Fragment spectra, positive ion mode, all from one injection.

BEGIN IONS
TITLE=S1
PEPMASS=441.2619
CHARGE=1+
441.2613 999 C27H37O5+ precursor
423.2527 184 C27H35O4+ (loss of H2O)
405.2422 103 C27H33O3+ (loss of 2 H2O)
153.0482 57
281.1520 46
309.1848 39 C21H25O2+ (loss of C6H12O3)
327.1957 38 C21H27O3+ (loss of C6H10O2)
424.2567 37
123.0806 31 C8H11O+
387.2325 27 C27H31O2+ (loss of 3 H2O)
END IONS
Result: Composition C27H37O5+; not identified further. Confidence 1.00. Retention 4.2 min.

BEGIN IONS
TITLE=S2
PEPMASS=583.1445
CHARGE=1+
547.1241 999 C29H23O11+ (loss of 2 H2O)
565.1338 890 C29H25O12+ (loss of H2O)
231.0653 448 C13H11O4+
583.1461 387 C29H27O13+ precursor
501.1183 331 C28H21O9+ (loss of CH6O4)
233.0447 250 C12H9O5+
487.1024 235 C27H19O9+ (loss of C2H8O4)
523.0927 214
259.0604 192 C14H11O5+
529.1134 182 C29H21O10+ (loss of 3 H2O)
END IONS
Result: Composition C29H27O13+; not identified further. Confidence 0.99. Retention 4.2 min.

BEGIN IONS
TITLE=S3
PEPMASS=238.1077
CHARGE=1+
198.1125 999
138.0550 229 C7H8NO2+ (loss of C5H8O2)
238.1074 158 C12H16NO4+ precursor
153.0910 108 C9H13O2+ (loss of C3H3NO2)
181.0859 62 C10H13O3+ (loss of C2H3NO)
142.0499 44 C6H8NO3+ (loss of C6H8O)
125.0234 42 C6H5O3+ (loss of C6H11NO)
139.0391 36
178.0863 36
101.0598 32
END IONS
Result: Composition C12H16NO4+; not identified further. Confidence 0.98. Retention 4.1 min.

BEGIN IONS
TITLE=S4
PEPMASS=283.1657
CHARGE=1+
255.1705 999 C13H23N2O3+ (loss of CO)
283.1656 808 C14H23N2O4+ precursor
209.1650 377 C12H21N2O+ (loss of C2H2O3)
110.0965 336 C7H12N+ (loss of C7H11NO4)
237.1600 264 C13H21N2O2+ (loss of CH2O2)
256.1738 83
84.0808 78 C5H10N+ (loss of C9H13NO4)
98.0965 49 C6H12N+ (loss of C8H11NO4)
177.0886 41
153.0006 41
END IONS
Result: Ion C14H23N2O4+, likely [M+H]+ of C14H22N2O4; structure open. Confidence 0.85. Retention 4.1 min.

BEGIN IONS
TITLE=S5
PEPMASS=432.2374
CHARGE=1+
432.2315 999
227.1796 446 C17H23+
188.0556 353 C7H10NO5+
414.2302 279
102.0551 220 C4H8NO2+
171.1169 196 C13H15+
273.0757 191 C15H13O5+ (loss of C9H21NO)
152.0343 182 C7H6NO3+
120.0656 177 C4H10NO3+
243.1744 175 C17H23O+ (loss of C7H11NO5)
END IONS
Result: Ion C24H34NO6+, likely [M+H]+ of C24H33NO6; structure open. Confidence 0.94. Retention 4.1 min.

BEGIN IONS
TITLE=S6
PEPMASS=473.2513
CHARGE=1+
473.2505 999 C25H38NaO7+ precursor
191.0680 214 C9H12NaO3+
192.0757 115
317.1360 89 C16H22NaO5+ (loss of C9H16O2)
318.1432 58 C16H23NaO5+•
455.2337 53
178.0966 39
347.1830 35 C18H28NaO5+ (loss of C7H10O2)
199.0537 31
315.1573 26 C17H24NaO4+ (loss of C8H14O3)
END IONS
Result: Ion C25H38NaO7+, likely [M+Na]+ of C25H38O7; structure open. Confidence 0.92. Retention 4.2 min.

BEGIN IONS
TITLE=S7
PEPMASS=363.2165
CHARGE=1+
345.2064 999 C21H29O4+ (loss of H2O)
187.1483 825 C14H19+ (loss of C7H12O5)
145.1013 710 C11H13+
327.1955 594 C21H27O3+ (loss of 2 H2O)
363.2185 533 C21H31O5+ precursor
147.1169 510 C11H15+
205.1588 401 C14H21O+ (loss of C7H10O4)
225.1001 353
119.0856 342 C9H11+
107.0856 341 C8H11+
END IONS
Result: Composition C21H31O5+; not identified further. Confidence 1.00. Retention 4.1 min.

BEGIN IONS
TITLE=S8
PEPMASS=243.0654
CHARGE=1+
243.0652 999 C14H11O4+ precursor
187.0754 280 C12H11O2+ (loss of C2O2)
215.0703 214 C13H11O3+ (loss of CO)
184.0520 77 C12H8O2+•
183.0441 46 C12H7O2+ (loss of C2H4O2)
200.0469 42 C12H8O3+•
159.0805 27 C11H11O+ (loss of C3O3)
172.0518 23
156.0570 23
169.0648 22 C12H9O+ (loss of C2H2O3)
END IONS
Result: Composition C14H11O4+; not identified further. Confidence 1.00. Retention 4.2 min.

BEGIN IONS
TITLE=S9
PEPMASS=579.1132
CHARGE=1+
221.0446 999 C11H9O5+
579.1130 960 C29H23O13+ precursor
325.0344 540 C17H9O7+
219.0653 405 C12H11O4+
191.0704 369 C11H11O3+
497.0871 255 C28H17O9+ (loss of CH6O4)
193.0497 196 C10H9O4+
315.0500 166 C16H11O7+
561.1011 143
501.0806 139 C27H17O10+ (loss of C2H6O3)
END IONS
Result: Ion C29H23O13+, likely [M+H]+ of C29H22O13; structure open. Confidence 0.97. Retention 4.1 min.

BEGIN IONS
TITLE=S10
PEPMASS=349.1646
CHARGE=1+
349.1632 999 C19H25O6+ precursor
331.1538 828 C19H23O5+ (loss of H2O)
313.1434 815 C19H21O4+ (loss of 2 H2O)
151.0390 502 C8H7O3+ (loss of C11H18O3)
217.0858 349 C13H13O3+ (loss of C6H12O3)
295.1329 218 C19H19O3+ (loss of 3 H2O)
271.1331 209 C17H19O3+ (loss of C2H6O3)
161.0962 196 C11H13O+ (loss of C8H12O5)
121.1012 139
163.1118 136 C11H15O+ (loss of C8H10O5)
END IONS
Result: Ion C19H25O6+, likely [M+H]+ of C19H24O6; structure open. Confidence 0.80. Retention 4.2 min.

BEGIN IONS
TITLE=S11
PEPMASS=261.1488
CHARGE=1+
217.0860 999 C13H13O3+ (loss of C3H8)
243.0654 773
261.1493 615 C16H21O3+ precursor
201.1275 534 C14H17O+ (loss of C2H4O2)
215.1432 525 C15H19O+ (loss of CH2O2)
233.0810 481
177.0911 458 C11H13O2+ (loss of C5H8O)
205.0861 382 C12H13O3+ (loss of C4H8)
219.0656 374
215.0704 372
END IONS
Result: Composition C16H21O3+; not identified further. Confidence 1.00. Retention 4.2 min.

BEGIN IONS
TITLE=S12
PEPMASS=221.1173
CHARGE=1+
175.1119 999 C12H15O+ (loss of CH2O2)
147.1169 666 C11H15+ (loss of C2H2O3)
221.1170 652 C13H17O3+ precursor
121.0649 434 C8H9O+ (loss of C5H8O2)
133.1013 214 C10H13+ (loss of C3H4O3)
107.0856 214 C8H11+ (loss of C5H6O3)
111.0442 201 C6H7O2+ (loss of C7H10O)
119.0856 199 C9H11+ (loss of C4H6O3)
161.1326 177
203.1068 160 C13H15O2+ (loss of H2O)
END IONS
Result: Composition C13H17O3+; not identified further. Confidence 1.00. Retention 4.1 min.

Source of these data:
Organism or sample type: Alternaria
MS platform: Q Exactive
Preparation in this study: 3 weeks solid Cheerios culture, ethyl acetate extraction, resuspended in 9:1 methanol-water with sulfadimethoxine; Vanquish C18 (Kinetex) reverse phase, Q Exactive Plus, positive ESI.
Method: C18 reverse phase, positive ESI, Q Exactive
Time: 3 weeks
Extract: ethyl acetate
Material: fungal culture extract
Data set: Chemical and Genetic Fungal Diversity
